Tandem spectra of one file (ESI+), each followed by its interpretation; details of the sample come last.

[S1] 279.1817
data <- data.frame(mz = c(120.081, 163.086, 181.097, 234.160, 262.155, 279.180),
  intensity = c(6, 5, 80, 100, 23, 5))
Likely formula C14H22N4O2 ([M+H]+, ion C14H23N4O2+). Likely class: Carboxylic acids and derivatives. (p = 0.85). tR 1.7 min.
Assigned peaks: 279.180: C14H23N4O2+ precursor | 262.155: C14H20N3O2+ (NH3 lost) | 234.160: C13H20N3O+ (CH3NO lost) | 181.097: C9H13N2O2+ (C5H10N2 lost) | 163.086: C9H11N2O+ | 120.081: C8H10N+
Structure candidates for C14H22N4O2 [M+H]+, most likely first: Cc1nc(C(=O)NC(C(N)=O)C(C)C)c2n1CCCC2 (in silico), p=13% | not listed, p=87%

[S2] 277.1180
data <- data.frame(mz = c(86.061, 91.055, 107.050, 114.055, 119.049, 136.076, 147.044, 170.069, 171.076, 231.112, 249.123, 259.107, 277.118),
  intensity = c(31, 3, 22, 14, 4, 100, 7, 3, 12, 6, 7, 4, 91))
Ion formula C14H17N2O4+; adduct and structure open. Likely class: Carboxylic acids and derivatives. May be an in-source fragment. (p = 0.98). tR 1.8 min.
Assigned peaks: 277.118: C14H17N2O4+ precursor | 249.123: C13H17N2O3+ (CO lost) | 171.076: C7H11N2O3+ | 147.044: C9H7O2+ | 136.076: C8H10NO+ | 114.055: C5H8NO2+ | 107.050: C7H7O+ | 86.061: C4H8NO+

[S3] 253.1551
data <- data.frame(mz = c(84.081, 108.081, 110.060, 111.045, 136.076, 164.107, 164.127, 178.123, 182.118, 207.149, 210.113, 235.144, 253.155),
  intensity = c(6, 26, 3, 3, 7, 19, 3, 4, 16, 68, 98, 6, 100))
Tentative composition C13H21N2O3+. (p = 0.88). tR 2.0 min.
Assigned peaks: 253.155: C13H21N2O3+ precursor | 235.144: C13H19N2O2+ (H2O lost) | 210.113: C11H16NO3+ (C2H5N lost) | 207.149: C12H19N2O+ (CH2O2 lost) | 182.118: C10H16NO2+ (C3H5NO lost) | 164.107: C10H14NO+ (C3H7NO2 lost) | 136.076: C8H10NO+ | 108.081: C7H10N+ | 84.081: C5H10N+

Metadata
Source: Alteromonas
Instrument: Q Exactive
Preparation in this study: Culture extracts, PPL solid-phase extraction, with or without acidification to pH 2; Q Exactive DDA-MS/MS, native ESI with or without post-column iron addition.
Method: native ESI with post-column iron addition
Genotype: wild type
Extract: PPL SPE, not acidified
Medium: iron-supplemented medium
Study: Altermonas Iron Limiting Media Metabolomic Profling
